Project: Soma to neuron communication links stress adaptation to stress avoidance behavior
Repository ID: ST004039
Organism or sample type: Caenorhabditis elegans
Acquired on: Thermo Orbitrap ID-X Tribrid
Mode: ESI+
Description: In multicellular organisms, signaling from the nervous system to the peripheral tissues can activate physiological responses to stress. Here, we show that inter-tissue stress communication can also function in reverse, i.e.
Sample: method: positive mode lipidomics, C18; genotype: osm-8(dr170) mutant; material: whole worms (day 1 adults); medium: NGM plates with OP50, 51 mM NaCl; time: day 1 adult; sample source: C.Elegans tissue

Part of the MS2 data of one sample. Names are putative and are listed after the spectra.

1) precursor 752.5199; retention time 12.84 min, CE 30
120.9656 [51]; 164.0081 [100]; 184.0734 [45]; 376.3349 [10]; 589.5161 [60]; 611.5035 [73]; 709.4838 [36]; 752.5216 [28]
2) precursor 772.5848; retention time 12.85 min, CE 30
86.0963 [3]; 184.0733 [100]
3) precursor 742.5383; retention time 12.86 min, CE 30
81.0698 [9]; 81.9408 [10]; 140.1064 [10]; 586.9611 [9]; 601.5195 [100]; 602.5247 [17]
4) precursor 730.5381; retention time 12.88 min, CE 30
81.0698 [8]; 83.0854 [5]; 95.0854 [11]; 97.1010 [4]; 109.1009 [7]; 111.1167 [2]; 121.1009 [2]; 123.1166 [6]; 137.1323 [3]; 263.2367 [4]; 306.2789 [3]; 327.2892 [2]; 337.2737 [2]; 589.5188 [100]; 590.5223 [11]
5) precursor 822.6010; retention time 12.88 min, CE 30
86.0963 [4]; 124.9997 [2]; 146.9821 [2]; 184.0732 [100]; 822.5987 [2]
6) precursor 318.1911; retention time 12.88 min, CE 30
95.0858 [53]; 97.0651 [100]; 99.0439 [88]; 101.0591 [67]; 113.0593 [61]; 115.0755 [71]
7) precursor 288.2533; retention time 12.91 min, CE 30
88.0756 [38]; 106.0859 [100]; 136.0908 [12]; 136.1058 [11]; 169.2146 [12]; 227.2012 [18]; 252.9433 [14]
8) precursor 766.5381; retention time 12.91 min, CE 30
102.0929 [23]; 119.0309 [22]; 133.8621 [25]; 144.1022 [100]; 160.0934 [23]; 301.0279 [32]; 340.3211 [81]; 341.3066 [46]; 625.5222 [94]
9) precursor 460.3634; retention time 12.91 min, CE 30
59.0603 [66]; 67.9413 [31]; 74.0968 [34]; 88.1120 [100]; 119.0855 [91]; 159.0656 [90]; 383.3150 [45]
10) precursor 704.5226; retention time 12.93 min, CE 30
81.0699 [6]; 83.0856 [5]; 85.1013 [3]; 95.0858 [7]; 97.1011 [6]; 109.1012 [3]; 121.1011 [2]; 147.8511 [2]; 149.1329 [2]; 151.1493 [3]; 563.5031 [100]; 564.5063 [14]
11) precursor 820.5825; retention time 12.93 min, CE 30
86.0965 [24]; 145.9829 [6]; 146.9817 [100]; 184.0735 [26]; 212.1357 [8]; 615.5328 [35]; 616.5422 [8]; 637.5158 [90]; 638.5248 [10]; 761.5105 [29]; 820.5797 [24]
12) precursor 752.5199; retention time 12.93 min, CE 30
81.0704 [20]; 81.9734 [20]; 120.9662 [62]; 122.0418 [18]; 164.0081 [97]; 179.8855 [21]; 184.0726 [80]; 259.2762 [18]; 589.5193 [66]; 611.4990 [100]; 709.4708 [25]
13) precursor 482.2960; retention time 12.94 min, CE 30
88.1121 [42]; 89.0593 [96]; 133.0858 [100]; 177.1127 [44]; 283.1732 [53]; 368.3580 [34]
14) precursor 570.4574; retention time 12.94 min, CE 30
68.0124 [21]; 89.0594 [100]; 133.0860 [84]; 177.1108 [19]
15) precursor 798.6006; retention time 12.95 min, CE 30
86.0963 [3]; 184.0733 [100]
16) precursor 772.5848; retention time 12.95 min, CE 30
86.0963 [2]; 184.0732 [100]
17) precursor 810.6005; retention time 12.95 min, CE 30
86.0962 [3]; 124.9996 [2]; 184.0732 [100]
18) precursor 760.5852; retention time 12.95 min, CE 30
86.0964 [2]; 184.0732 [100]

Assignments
1 (752.5199): The ion is C40H76NNaO8P+. Likely class: Glycerophospholipids. Confidence 0.97.
Assigned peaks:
  164.0081 C2H8NNaO4P+
  589.5161 C36H70NaO4+
  752.5216 precursor
2 (772.5848): Ion C43H83NO8P+, likely [M+H]+ of C43H82NO8P; structure open.
Assigned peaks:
  184.0733 C5H15NO4P+
3 (742.5383): Lipid: PE 36:3 (C41H76NO8P, [M+H]+).
Assigned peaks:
  81.0698 C6H9+
  140.1064 C8H14NO+
  601.5195 C39H69O4+
4 (730.5381): Fragments are those of a phosphatidylethanolamine. Mass fits PE 35:2, C40H76NO8P, as [M+H]+. Sum composition; the individual chains are not resolved.
Assigned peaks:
  81.0698 C6H9+
  83.0854 C6H11+
  95.0854 C7H11+
  97.1010 C7H13+
  109.1009 C8H13+
  123.1166 C9H15+
  589.5188 C38H69O4+
5 (822.6010): Best ion formula, uncertain: C47H85NO8P+.
Assigned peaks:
  184.0732 C5H15NO4P+
  822.5987 precursor
6 (318.1911): Ion C15H28NO6+, likely [M+NH4]+ of C15H24O6; structure open.
Assigned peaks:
  95.0858 C7H11+
  97.0651 C6H9O+
  99.0439 C5H7O2+
  101.0591 C5H9O2+
  113.0593 C6H9O2+
  115.0755 C6H11O2+
7 (288.2533): [M+H]+ of C16H33NO3: Lauryl diethanolamide, CCCCCCCCCCCC(=O)N(CCO)CCO, or an isomer much like it.
Chance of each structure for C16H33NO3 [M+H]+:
  Lauryl diethanolamide, CCCCCCCCCCCC(=O)N(CCO)CCO: 15%
  none of these: 85%
Assigned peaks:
  88.0756 C4H10NO+
  106.0859 C4H12NO2+
  227.2012 C14H27O2+ (C2H7NO lost)
8 (766.5381): Ion C43H77NO8P+, likely [M+H]+ of C43H76NO8P; structure open. Confidence 0.93.
Assigned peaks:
  144.1022 C7H14NO2+
  340.3211 C21H42NO2+
  341.3066 C24H39N+•
9 (460.3634): The ion is C25H50NO6+.
Assigned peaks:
  119.0855 C9H11+
  159.0656 C7H11O4+
  383.3150 C23H43O4+ (C2H7NO2 lost)
10 (704.5226): [M+H]+ of PE 33:1, C38H74NO8P (rule-based lipid annotation). Only the total of carbons and double bonds is known.
Assigned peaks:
  81.0699 C6H9+
  83.0856 C6H11+
  95.0858 C7H11+
  97.1011 C7H13+
  563.5031 C36H67O4+
11 (820.5825): Best ion formula, uncertain: C45H84NNaO8P+.
Assigned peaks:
  86.0965 C5H12N+
  146.9817 C2H5NaO4P+
  820.5797 precursor
12 (752.5199): The ion is C40H76NNaO8P+. Likely class: Glycerophospholipids. Confidence 0.97.
Assigned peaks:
  81.0704 C6H9+
  164.0081 C2H8NNaO4P+
  589.5193 C38H69O4+
  611.4990 C38H68NaO4+
13 (482.2960): The ion is C22H44NO10+. Confidence 0.97.
Assigned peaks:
  88.1121 C5H14N+
  89.0593 C4H9O2+
  133.0858 C6H13O3+
  177.1127 C8H17O4+
14 (570.4574): The ion is C29H64NO9+.
Assigned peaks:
  89.0594 C4H9O2+
  133.0860 C6H13O3+
15 (798.6006): Best ion formula, uncertain: C45H85NO8P+.
Assigned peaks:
  184.0733 C5H15NO4P+
16 (772.5848): Ion C43H83NO8P+, likely [M+H]+ of C43H82NO8P; structure open. Likely class: Glycerophospholipids. Confidence 0.99.
Assigned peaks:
  184.0732 C5H15NO4P+
17 (810.6005): Ion C46H85NO8P+, likely [M+H]+ of C46H84NO8P; structure open.
Assigned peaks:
  184.0732 C5H15NO4P+
18 (760.5852): Ion C42H83NO8P+, likely [M+H]+ of C42H82NO8P; structure open.
Assigned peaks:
  184.0732 C5H15NO4P+
